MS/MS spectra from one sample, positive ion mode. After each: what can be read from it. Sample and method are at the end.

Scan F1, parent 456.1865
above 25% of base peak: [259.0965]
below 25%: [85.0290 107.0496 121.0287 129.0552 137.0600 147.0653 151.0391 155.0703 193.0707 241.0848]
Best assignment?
C21H30NO10+; most likely C21H26O10 as [M+NH4]+. No structure assigned. RT 3.6 min.
Peaks:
m/z 259.0965 C15H15O4+
m/z 151.0391 C8H7O3+
m/z 147.0653 C6H11O4+
m/z 137.0600 C8H9O2+
m/z 121.0287 C7H5O2+
m/z 107.0496 C7H7O+

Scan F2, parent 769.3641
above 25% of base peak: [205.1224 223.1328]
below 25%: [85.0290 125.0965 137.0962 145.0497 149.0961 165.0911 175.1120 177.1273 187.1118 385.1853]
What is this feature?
Ion formula C38H57O16+; adduct and structure open. RT 3.8 min.
Peaks:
m/z 223.1328 C13H19O3+
m/z 205.1224 C13H17O2+
m/z 187.1118 C13H15O+
m/z 149.0961 C10H13O+

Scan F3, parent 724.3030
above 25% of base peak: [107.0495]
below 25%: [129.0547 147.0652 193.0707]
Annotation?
Formula C31H46O18 ([M+NH4]+), rings plus double bonds: 9. No structure assigned. RT 4.1 min.
Peaks:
m/z 193.0707 C7H13O6+
m/z 147.0652 C6H11O4+
m/z 129.0547 C6H9O3+
m/z 107.0495 C7H7O+

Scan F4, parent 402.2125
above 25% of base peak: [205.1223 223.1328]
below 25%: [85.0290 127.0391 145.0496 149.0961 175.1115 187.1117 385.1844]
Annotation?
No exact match. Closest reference: 2-Hydroxy-4-(2-hydroxyethyl)phenyl-beta-D-glucopyranoside, OCCc1ccc(OC2OC(CO)C(O)C(O)C2O)c(O)c1 ([M+NH4]+ 334.1496), shifted by +68.0626 (+C5H8). (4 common, 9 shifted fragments) Ion C19H32NO8+, neutral C19H28O8. Treat the relationship as a lead only. RT 3.8 min.
Peaks:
m/z 223.1328 C13H19O3+
m/z 205.1223 C13H17O2+
m/z 187.1117 C13H15O+
m/z 149.0961 C10H13O+
m/z 145.0496 C6H9O4+
m/z 127.0391 C6H7O3+
m/z 85.0290 C4H5O2+

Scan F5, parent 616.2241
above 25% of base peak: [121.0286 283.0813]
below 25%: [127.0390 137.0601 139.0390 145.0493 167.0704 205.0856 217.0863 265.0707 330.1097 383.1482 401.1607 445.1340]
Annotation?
C27H38NO15+; most likely C27H34O15 as [M+NH4]+. No structure assigned. RT 3.7 min.
Peaks:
m/z 445.1340 C19H25O12+
m/z 401.1607 C22H25O7+
m/z 283.0813 C13H15O7+
m/z 265.0707 C13H13O6+
m/z 205.0856 C12H13O3+
m/z 167.0704 C9H11O3+
m/z 139.0390 C7H7O3+
m/z 137.0601 C8H9O2+
m/z 127.0390 C6H7O3+
m/z 121.0286 C7H5O2+

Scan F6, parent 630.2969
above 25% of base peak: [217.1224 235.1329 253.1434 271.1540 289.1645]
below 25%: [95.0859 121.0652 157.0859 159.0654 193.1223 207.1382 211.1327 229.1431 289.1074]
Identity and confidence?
C26H48NO16+; most likely C26H44O16 as [M+NH4]+. No structure assigned. RT 4.0 min.
Chance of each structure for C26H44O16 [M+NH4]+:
CC(CC=CCC(C)C(CC(=O)O)OC1OC(CO)C(O)C(O)C1O)C(CC(=O)O)OC1OC(CO)C(O)C(O)C1O, p=17%
not listed, p=83%
Peaks:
m/z 289.1645 C14H25O6+
m/z 289.1074 C16H17O5+
m/z 271.1540 C14H23O5+
m/z 253.1434 C14H21O4+
m/z 235.1329 C14H19O3+
m/z 229.1431 C12H21O4+
m/z 217.1224 C14H17O2+
m/z 211.1327 C12H19O3+
m/z 207.1382 C13H19O2+
m/z 193.1223 C12H17O2+
m/z 157.0859 C8H13O3+
m/z 121.0652 C8H9O+
m/z 95.0859 C7H11+

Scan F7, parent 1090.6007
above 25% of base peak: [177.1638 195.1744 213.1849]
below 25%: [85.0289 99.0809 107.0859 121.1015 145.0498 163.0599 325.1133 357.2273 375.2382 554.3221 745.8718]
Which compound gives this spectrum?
C50H92NO24+; most likely C25H44O12 as [2M+NH4]+. No structure assigned. This ion alone may not settle the call. RT 4.0 min.
Peaks:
m/z 375.2382 C19H35O7+
m/z 325.1133 C12H21O10+
m/z 213.1849 C13H25O2+
m/z 195.1744 C13H23O+
m/z 177.1638 C13H21+
m/z 163.0599 C6H11O5+
m/z 145.0498 C6H9O4+
m/z 107.0859 C8H11+
m/z 99.0809 C6H11O+
m/z 85.0289 C4H5O2+

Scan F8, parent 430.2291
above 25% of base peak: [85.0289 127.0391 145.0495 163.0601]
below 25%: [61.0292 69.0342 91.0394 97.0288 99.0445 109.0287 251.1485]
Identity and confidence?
C17H36NO11+; most likely C17H32O11 as [M+NH4]+. No structure assigned. Likely class: Fatty Acyls. RT 3.6 min.
Chance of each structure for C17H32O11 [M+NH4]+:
CCCCCOC1OC(CO)C(OC2OC(CO)C(O)C(O)C2O)C(O)C1O, p=7%
CCCC(C)OC1OC(COC2OC(CO)C(O)C(O)C2O)C(O)C(O)C1O, p=4%
Isopentyl gentiobioside, CC(C)CCOC1OC(COC2OC(CO)C(O)C(O)C2O)C(O)C(O)C1O, p=3%
not listed, p=86%
Peaks:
m/z 163.0601 C6H11O5+
m/z 145.0495 C6H9O4+
m/z 127.0391 C6H7O3+
m/z 109.0287 C6H5O2+
m/z 97.0288 C5H5O2+
m/z 91.0394 C3H7O3+
m/z 85.0289 C4H5O2+

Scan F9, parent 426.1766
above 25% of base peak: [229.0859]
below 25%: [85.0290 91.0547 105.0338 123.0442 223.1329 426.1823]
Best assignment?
C20H28NO9+; most likely C20H24O9 as [M+NH4]+. No structure assigned. RT 3.7 min.
Peaks:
m/z 229.0859 C14H13O3+
m/z 123.0442 C7H7O2+
m/z 105.0338 C7H5O+
m/z 91.0547 C7H7+

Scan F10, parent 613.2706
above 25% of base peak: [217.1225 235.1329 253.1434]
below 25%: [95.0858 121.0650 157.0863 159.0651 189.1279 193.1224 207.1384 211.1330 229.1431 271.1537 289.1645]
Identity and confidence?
Ion formula C26H45O16+; adduct and structure open. RT 4.0 min.
Peaks:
m/z 289.1645 C14H25O6+
m/z 271.1537 C14H23O5+
m/z 253.1434 C14H21O4+
m/z 235.1329 C14H19O3+
m/z 229.1431 C12H21O4+
m/z 217.1225 C14H17O2+
m/z 211.1330 C12H19O3+
m/z 207.1384 C13H19O2+
m/z 193.1224 C12H17O2+
m/z 189.1279 C13H17O+
m/z 159.0651 C7H11O4+
m/z 157.0863 C8H13O3+
m/z 121.0650 C8H9O+
m/z 95.0858 C7H11+

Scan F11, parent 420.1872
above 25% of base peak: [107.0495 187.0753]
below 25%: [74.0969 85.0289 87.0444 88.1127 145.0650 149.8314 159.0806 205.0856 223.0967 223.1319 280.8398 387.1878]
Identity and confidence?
C18H30NO10+; most likely C18H26O10 as [M+NH4]+. No structure assigned. RT 2.7 min.
Peaks:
m/z 223.0967 C12H15O4+
m/z 205.0856 C12H13O3+
m/z 187.0753 C12H11O2+
m/z 159.0806 C11H11O+
m/z 107.0495 C7H7O+
m/z 85.0289 C4H5O2+

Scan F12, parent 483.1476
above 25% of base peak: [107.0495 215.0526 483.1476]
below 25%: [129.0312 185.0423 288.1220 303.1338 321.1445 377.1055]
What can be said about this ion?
C20H28NaO12+; most likely C20H28O12 as [M+Na]+. No structure assigned. RT 4.0 min.
Peaks:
m/z 483.1476 C20H28NaO12+ (precursor)
m/z 377.1055 C13H22NaO11+
m/z 215.0526 C7H12NaO6+
m/z 185.0423 C6H10NaO5+
m/z 107.0495 C7H7O+

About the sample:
Sample origin: Vanilla planifolia
Mass spectrometer: Orbitrap Fusion
Material: leaf
Setting: botanical garden, adult live plants
Project: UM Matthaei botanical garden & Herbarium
